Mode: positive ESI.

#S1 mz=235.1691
235.1687 : 100 (C15H23O2+ (precursor)) / 57.0705 : 42 (C4H9+) / 179.1063 : 31 (C11H15O2+ (loss of C4H8)) / 229.9284 : 7 / 134.0196 : 5 / 199.0851 : 5 / 60.0039 : 5 / 111.9150 : 4
Ion C15H23O2+, likely [M+H]+ of C15H22O2; structure open. (p = 0.97). RT = 162 s.
Ranked candidates for C15H22O2 [M+H]+: 3,5-Ditert-butyl-4-hydroxybenzaldehyde, CC(C)(C)c1cc(C=O)cc(C(C)(C)C)c1O, p=0.46 | 3,5-Di-tert-butylsalicylaldehyde, CC(C)(C)c1cc(C=O)c(O)c(C(C)(C)C)c1, p=0.05 | other, p=0.49

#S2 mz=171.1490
89.0713 : 100 (C3H9N2O+ (loss of C6H10)) / 171.1490 : 89 (C9H19N2O+ (precursor)) / 72.0449 : 86 (C3H6NO+ (loss of C6H13N)) / 83.0860 : 26 (C6H11+ (loss of C3H8N2O)) / 55.0549 : 10 (C4H7+) / 148.9768 : 1 / 98.1071 : 1 / 56.0549 : 1 / 93.0579 : 1 / 150.9944 : 1
Ion C9H19N2O+, likely [M+H]+ of C9H18N2O; structure open. (p = 0.91). RT = 166 s.
Ranked candidates for C9H18N2O [M+H]+: 3-Cyclohexyl-1,1-dimethylurea, CN(C)C(=O)NC1CCCCC1, p=0.28 | other, p=0.72

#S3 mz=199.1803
74.0970 : 100 (C4H12N+) / 100.0760 : 30 (C5H10NO+ (loss of C6H13N)) / 199.1803 : 23 (C11H23N2O+ (precursor)) / 83.0861 : 6 (C6H11+) / 72.0449 : 5 (C3H6NO+) / 55.0550 : 2 / 117.1024 : 2 / 186.0692 : 1 / 196.1628 : 1 / 69.0706 : 1
Ion C11H23N2O+, likely [M+H]+ of C11H22N2O; structure open. Likely class: Organic carbonic acids and derivatives. (p = 0.96). RT = 167 s.
Ranked candidates for C11H22N2O [M+H]+: 3-cyclohexyl-1,1-diethylurea, CCN(CC)C(=O)NC1CCCCC1, p=0.20 | other, p=0.80

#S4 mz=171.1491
89.0714 : 100 (C3H9N2O+ (loss of C6H10)) / 171.1491 : 94 (C9H19N2O+ (precursor)) / 72.0450 : 89 (C3H6NO+ (loss of C6H13N)) / 83.0861 : 22 (C6H11+ (loss of C3H8N2O)) / 55.0549 : 11 (C4H7+) / 148.9766 : 2 / 92.0498 : 2 / 69.0705 : 1
Ion C9H19N2O+, likely [M+H]+ of C9H18N2O; structure open. (p = 0.91). RT = 172 s.
Ranked candidates for C9H18N2O [M+H]+: 3-Cyclohexyl-1,1-dimethylurea, CN(C)C(=O)NC1CCCCC1, p=0.28 | other, p=0.72

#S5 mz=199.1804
74.0970 : 100 (C4H12N+) / 100.0760 : 30 (C5H10NO+ (loss of C6H13N)) / 199.1803 : 21 (C11H23N2O+ (precursor)) / 83.0860 : 7 (C6H11+) / 72.0449 : 5 (C3H6NO+) / 194.9425 : 2 / 117.1017 : 2 / 97.0658 : 1
Ion C11H23N2O+, likely [M+H]+ of C11H22N2O; structure open. Likely class: Organic carbonic acids and derivatives. (p = 0.96). RT = 172 s.
Ranked candidates for C11H22N2O [M+H]+: 3-cyclohexyl-1,1-diethylurea, CCN(CC)C(=O)NC1CCCCC1, p=0.20 | other, p=0.80

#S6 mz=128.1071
128.1071 : 100 (C7H14NO+ (precursor)) / 72.0814 : 83 (C4H10N+ (loss of C3H4O)) / 58.0293 : 17 (C2H4NO+ (loss of C5H10)) / 55.0549 : 15 (C4H7+ (loss of C3H7NO)) / 69.0705 : 14 (C5H9+ (loss of C2H5NO)) / 83.0860 : 12 (C6H11+ (loss of CH3NO)) / 60.0450 : 11 (C2H6NO+ (loss of C5H8)) / 57.0705 : 10 (C4H9+ (loss of C3H5NO)) / 86.0969 : 7 (C5H12N+ (loss of C2H2O)) / 82.0658 : 5 (C5H8N+ (loss of C2H6O)) / 83.0494 : 3 (C5H7O+ (loss of C2H7N)) / 66.0179 : 3
The ion is C7H14NO+. (p = 0.97). RT = 175 s

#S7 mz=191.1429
191.1429 : 100 (C13H19O+ (precursor)) / 173.1325 : 42 (C13H17+ (loss of H2O)) / 133.1011 : 22 (C10H13+ (loss of C3H6O)) / 107.0857 : 17 (C8H11+ (loss of C5H8O)) / 135.0805 : 14 (C9H11O+ (loss of C4H8)) / 121.1015 : 14 (C9H13+ (loss of C4H6O)) / 131.0857 : 13 (C10H11+ (loss of C3H8O)) / 69.0341 : 13 (C4H5O+) / 95.0859 : 12 (C7H11+ (loss of C6H8O)) / 167.9771 : 12 / 149.0960 : 11 (C10H13O+ (loss of C3H6)) / 149.1323 : 9 (C11H17+ (loss of C2H2O)) / 109.1014 : 8 (C8H13+ (loss of C5H6O)) / 139.9820 : 7 / 109.0649 : 6 (C7H9O+ (loss of C6H10)) / 145.1011 : 6 (C11H13+ (loss of C2H6O)) / 97.0648 : 6 (C6H9O+ (loss of C7H10)) / 158.1088 : 6 (C12H14+•) / 105.0699 : 6 (C8H9+ (loss of C5H10O)) / 71.0497 : 5 (C4H7O+) / 116.9665 : 5 / 69.0704 : 5 (C5H9+)
The ion is C13H19O+. (p = 1.00). RT = 176 s

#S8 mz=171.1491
89.0714 : 100 (C3H9N2O+ (loss of C6H10)) / 171.1491 : 98 (C9H19N2O+ (precursor)) / 72.0450 : 87 (C3H6NO+ (loss of C6H13N)) / 83.0860 : 24 (C6H11+ (loss of C3H8N2O)) / 55.0549 : 9 (C4H7+) / 148.9770 : 2 / 107.0861 : 1 / 92.0491 : 1 / 125.9616 : 1
Ion C9H19N2O+, likely [M+H]+ of C9H18N2O; structure open. (p = 0.91). RT = 177 s.
Ranked candidates for C9H18N2O [M+H]+: 3-Cyclohexyl-1,1-dimethylurea, CN(C)C(=O)NC1CCCCC1, p=0.28 | other, p=0.72

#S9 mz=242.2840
242.2839 : 100 (C16H36N+ (precursor)) / 142.1590 : 22 (C9H20N+) / 186.2215 : 10 (C12H28N+ (loss of C4H8)) / 184.2061 : 5 (C12H26N+ (loss of C4H10)) / 100.1124 : 2 (C6H14N+) / 130.1587 : 1 (C8H20N+) / 57.0705 : 1
[M]+, C16H36N, CCCC[N+](CCCC)(CCCC)CCCC, Tetrabutylammonium [level 2] Isomers are not excluded. Class: Organic nitrogen compounds / Organonitrogen compounds. RT = 178 s

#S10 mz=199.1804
74.0970 : 100 (C4H12N+) / 100.0760 : 28 (C5H10NO+ (loss of C6H13N)) / 199.1803 : 26 (C11H23N2O+ (precursor)) / 72.0450 : 8 (C3H6NO+) / 83.0862 : 6 (C6H11+) / 117.1021 : 3 / 55.0549 : 3 / 194.9433 : 2 / 69.0702 : 2 / 113.0603 : 2
Ion C11H23N2O+, likely [M+H]+ of C11H22N2O; structure open. Likely class: Organic carbonic acids and derivatives. (p = 0.96). RT = 178 s.
Ranked candidates for C11H22N2O [M+H]+: 3-cyclohexyl-1,1-diethylurea, CCN(CC)C(=O)NC1CCCCC1, p=0.20 | other, p=0.80

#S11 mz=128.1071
128.1072 : 100 (C7H14NO+ (precursor)) / 72.0814 : 87 (C4H10N+ (loss of C3H4O)) / 55.0549 : 19 (C4H7+ (loss of C3H7NO)) / 58.0294 : 14 (C2H4NO+ (loss of C5H10)) / 60.0452 : 14 (C2H6NO+ (loss of C5H8)) / 83.0859 : 14 (C6H11+ (loss of CH3NO)) / 57.0705 : 12 (C4H9+ (loss of C3H5NO)) / 69.0706 : 8 (C5H9+ (loss of C2H5NO)) / 86.0968 : 6 (C5H12N+ (loss of C2H2O)) / 58.0657 : 4 (C3H8N+ (loss of C4H6O))
The ion is C7H14NO+. (p = 0.97). RT = 181 s

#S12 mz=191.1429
191.1429 : 100 (C13H19O+ (precursor)) / 135.0805 : 76 (C9H11O+ (loss of C4H8)) / 109.1015 : 59 (C8H13+ (loss of C5H6O)) / 173.1328 : 56 (C13H17+ (loss of H2O)) / 109.0649 : 41 (C7H9O+ (loss of C6H10)) / 131.0855 : 40 (C10H11+ (loss of C3H8O)) / 167.9768 : 27 / 133.1015 : 25 (C10H13+ (loss of C3H6O)) / 139.9823 : 21 / 116.9665 : 20 / 107.0861 : 18 (C8H11+ (loss of C5H8O)) / 121.1014 : 15 (C9H13+ (loss of C4H6O)) / 95.0858 : 14 (C7H11+ (loss of C6H8O)) / 149.0961 : 13 (C10H13O+ (loss of C3H6)) / 147.1174 : 11 (C11H15+ (loss of C2H4O)) / 105.0700 : 11 (C8H9+ (loss of C5H10O)) / 69.0340 : 9 (C4H5O+) / 145.1012 : 9 (C11H13+ (loss of C2H6O)) / 158.1087 : 8 (C12H14+•) / 149.1324 : 8 (C11H17+ (loss of C2H2O)) / 119.0862 : 8 (C9H11+ (loss of C4H8O)) / 71.0498 : 8 (C4H7O+)
The ion is C13H19O+. (p = 1.00). RT = 181 s.
Ranked candidates for C13H18O [M+H]+: 4-(2,6,6-trimethylcyclohex-2-en-1-ylidene)but-3-en-2-one, CC(=O)C=C=C1C(C)=CCCC1(C)C, p=0.23 | 4-(6,6-dimethyl-2-bicyclo[3.1.1]hept-2-enyl)but-3-en-2-one, CC(=O)C=CC1=CCC2CC1C2(C)C, p=0.08 | other, p=0.69

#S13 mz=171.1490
89.0713 : 100 (C3H9N2O+ (loss of C6H10)) / 171.1490 : 95 (C9H19N2O+ (precursor)) / 72.0449 : 92 (C3H6NO+ (loss of C6H13N)) / 83.0860 : 25 (C6H11+ (loss of C3H8N2O)) / 55.0549 : 9 (C4H7+) / 148.9770 : 2 / 69.0706 : 1 / 92.0492 : 1 / 52.0738 : 1 / 143.8800 : 1 / 78.9012 : 1
Ion C9H19N2O+, likely [M+H]+ of C9H18N2O; structure open. (p = 0.91). RT = 183 s.
Ranked candidates for C9H18N2O [M+H]+: 3-Cyclohexyl-1,1-dimethylurea, CN(C)C(=O)NC1CCCCC1, p=0.28 | other, p=0.72

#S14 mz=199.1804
74.0970 : 100 (C4H12N+) / 199.1803 : 28 (C11H23N2O+ (precursor)) / 100.0760 : 28 (C5H10NO+ (loss of C6H13N)) / 83.0861 : 7 (C6H11+) / 72.0450 : 7 (C3H6NO+) / 117.1016 : 3 / 55.0547 : 2 / 181.0640 : 1 / 70.0760 : 1
Ion C11H23N2O+, likely [M+H]+ of C11H22N2O; structure open. Likely class: Organic carbonic acids and derivatives. (p = 0.96). RT = 184 s.
Ranked candidates for C11H22N2O [M+H]+: 3-cyclohexyl-1,1-diethylurea, CCN(CC)C(=O)NC1CCCCC1, p=0.20 | other, p=0.80

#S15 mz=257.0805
137.0233 : 100 (C7H5O3+) / 147.0441 : 50 (C9H7O2+) / 220.8524 : 11 / 163.0381 : 7 / 239.0698 : 7 (C15H11O3+ (loss of H2O)) / 119.0487 : 7 (C8H7O+) / 153.0182 : 7 / 211.0738 : 6 / 242.0553 : 6 / 123.0437 : 5 (C7H7O2+) / 229.0740 : 4 / 97.8862 : 4
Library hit: isoliquiritigenin; C15H12O4; [M+H]+; O=C(C=Cc1ccc(O)cc1)c1ccc(O)cc1O. Alternative with the same formula: Liquiritigenin (O=C1CC(c2ccc(O)cc2)Oc2cc(O)ccc21). Belongs to Linear 1,3-diarylpropanoids. RT = 187 s

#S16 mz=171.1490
89.0713 : 100 (C3H9N2O+ (loss of C6H10)) / 171.1490 : 90 (C9H19N2O+ (precursor)) / 72.0450 : 86 (C3H6NO+ (loss of C6H13N)) / 83.0860 : 24 (C6H11+ (loss of C3H8N2O)) / 55.0548 : 10 (C4H7+) / 148.9770 : 2 / 94.0604 : 1
Ion C9H19N2O+, likely [M+H]+ of C9H18N2O; structure open. (p = 0.91). RT = 188 s.
Ranked candidates for C9H18N2O [M+H]+: 3-Cyclohexyl-1,1-dimethylurea, CN(C)C(=O)NC1CCCCC1, p=0.28 | other, p=0.72

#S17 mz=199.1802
74.0970 : 100 (C4H12N+) / 100.0760 : 32 (C5H10NO+ (loss of C6H13N)) / 199.1801 : 25 (C11H23N2O+ (precursor)) / 83.0861 : 7 (C6H11+) / 72.0449 : 6 (C3H6NO+) / 117.1029 : 2 / 55.0548 : 2 / 194.9443 : 1 / 156.1523 : 1 / 155.1333 : 1 / 126.1537 : 1 / 181.8110 : 1 / 70.0900 : 1 / 127.0365 : 1
Ion C11H23N2O+, likely [M+H]+ of C11H22N2O; structure open. Likely class: Organic carbonic acids and derivatives. (p = 0.96). RT = 189 s.
Ranked candidates for C11H22N2O [M+H]+: 3-cyclohexyl-1,1-diethylurea, CCN(CC)C(=O)NC1CCCCC1, p=0.20 | other, p=0.80

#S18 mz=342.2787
91.0546 : 100 (C7H7+) / 342.2792 : 75 (C23H36NO+ (precursor)) / 250.2166 : 32 (C16H28NO+ (loss of C7H8)) / 58.0658 : 20 (C3H8N+) / 219.1712 : 19 / 74.0970 : 7 (C4H12N+) / 303.3385 : 4 / 88.0747 : 3
The ion is C23H36NO+. (p = 0.99). RT = 191 s

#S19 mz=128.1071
128.1070 : 100 (C7H14NO+ (precursor)) / 72.0813 : 84 (C4H10N+ (loss of C3H4O)) / 55.0548 : 22 (C4H7+ (loss of C3H7NO)) / 58.0295 : 21 (C2H4NO+ (loss of C5H10)) / 83.0862 : 19 (C6H11+ (loss of CH3NO)) / 69.0702 : 16 (C5H9+ (loss of C2H5NO)) / 60.0449 : 13 (C2H6NO+ (loss of C5H8)) / 57.0703 : 9 (C4H9+ (loss of C3H5NO)) / 86.0967 : 8 (C5H12N+ (loss of C2H2O))
The ion is C7H14NO+. (p = 0.97). RT = 191 s

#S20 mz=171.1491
89.0714 : 100 (C3H9N2O+ (loss of C6H10)) / 171.1491 : 93 (C9H19N2O+ (precursor)) / 72.0450 : 85 (C3H6NO+ (loss of C6H13N)) / 83.0860 : 23 (C6H11+ (loss of C3H8N2O)) / 55.0550 : 11 (C4H7+) / 69.0703 : 3 / 148.9765 : 2 / 80.0247 : 1 / 123.8971 : 1
Ion C9H19N2O+, likely [M+H]+ of C9H18N2O; structure open. (p = 0.91). RT = 193 s.
Ranked candidates for C9H18N2O [M+H]+: 3-Cyclohexyl-1,1-dimethylurea, CN(C)C(=O)NC1CCCCC1, p=0.28 | other, p=0.72

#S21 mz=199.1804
74.0970 : 100 (C4H12N+) / 100.0760 : 31 (C5H10NO+ (loss of C6H13N)) / 199.1806 : 26 (C11H23N2O+ (precursor)) / 72.0449 : 6 (C3H6NO+) / 83.0857 : 5 (C6H11+) / 55.0547 : 2 / 117.1024 : 2 / 115.8743 : 2 / 69.0704 : 2 / 132.0984 : 1
Ion C11H23N2O+, likely [M+H]+ of C11H22N2O; structure open. Likely class: Organic carbonic acids and derivatives. (p = 0.96). RT = 195 s.
Ranked candidates for C11H22N2O [M+H]+: 3-cyclohexyl-1,1-diethylurea, CCN(CC)C(=O)NC1CCCCC1, p=0.20 | other, p=0.80

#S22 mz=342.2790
342.2788 : 100 (C23H36NO+ (precursor)) / 91.0546 : 69 (C7H7+) / 250.2164 : 53 (C16H28NO+ (loss of C7H8)) / 58.0658 : 36 (C3H8N+) / 224.9269 : 5 / 132.1137 : 3 / 90.0520 : 3 / 128.8573 : 3 / 81.9638 : 3
The ion is C23H36NO+. (p = 0.99). RT = 196 s

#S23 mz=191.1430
191.1429 : 100 (C13H19O+ (precursor)) / 173.1326 : 71 (C13H17+ (loss of H2O)) / 69.0341 : 53 (C4H5O+) / 167.9770 : 32 / 135.0806 : 23 (C9H11O+ (loss of C4H8)) / 139.9822 : 23 / 107.0856 : 22 (C8H11+ (loss of C5H8O)) / 116.9663 : 20 / 121.1012 : 19 (C9H13+ (loss of C4H6O)) / 95.0859 : 16 (C7H11+ (loss of C6H8O)) / 131.0855 : 16 (C10H11+ (loss of C3H8O)) / 97.0652 : 15 (C6H9O+ (loss of C7H10)) / 109.0649 : 13 (C7H9O+ (loss of C6H10)) / 149.0963 : 13 (C10H13O+ (loss of C3H6)) / 121.0649 : 12 (C8H9O+ (loss of C5H10)) / 145.1011 : 12 (C11H13+ (loss of C2H6O)) / 69.0706 : 11 (C5H9+) / 163.1485 : 10 (C12H19+ (loss of CO)) / 133.1012 : 10 (C10H13+ (loss of C3H6O)) / 135.1167 : 9 (C10H15+ (loss of C3H4O)) / 57.0704 : 8 (C4H9+) / 149.1324 : 8 (C11H17+ (loss of C2H2O))
The ion is C13H19O+. (p = 1.00). RT = 197 s

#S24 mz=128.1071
128.1069 : 100 (C7H14NO+ (precursor)) / 72.0813 : 84 (C4H10N+ (loss of C3H4O)) / 83.0859 : 18 (C6H11+ (loss of CH3NO)) / 58.0293 : 18 (C2H4NO+ (loss of C5H10)) / 55.0548 : 17 (C4H7+ (loss of C3H7NO)) / 69.0703 : 13 (C5H9+ (loss of C2H5NO)) / 60.0450 : 10 (C2H6NO+ (loss of C5H8)) / 57.0704 : 9 (C4H9+ (loss of C3H5NO)) / 86.0967 : 7 (C5H12N+ (loss of C2H2O))
The ion is C7H14NO+. (p = 0.97). RT = 198 s

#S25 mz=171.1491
89.0713 : 100 (C3H9N2O+ (loss of C6H10)) / 171.1490 : 92 (C9H19N2O+ (precursor)) / 72.0449 : 86 (C3H6NO+ (loss of C6H13N)) / 83.0860 : 25 (C6H11+ (loss of C3H8N2O)) / 55.0549 : 9 (C4H7+) / 69.0704 : 2 / 148.9772 : 2 / 94.0611 : 1 / 92.0492 : 1 / 163.8322 : 1 / 125.0947 : 1
Ion C9H19N2O+, likely [M+H]+ of C9H18N2O; structure open. (p = 0.91). RT = 198 s.
Ranked candidates for C9H18N2O [M+H]+: 3-Cyclohexyl-1,1-dimethylurea, CN(C)C(=O)NC1CCCCC1, p=0.28 | other, p=0.72

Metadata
Acquired on: Q Exactive HF
This injection: run type: medium control
Study: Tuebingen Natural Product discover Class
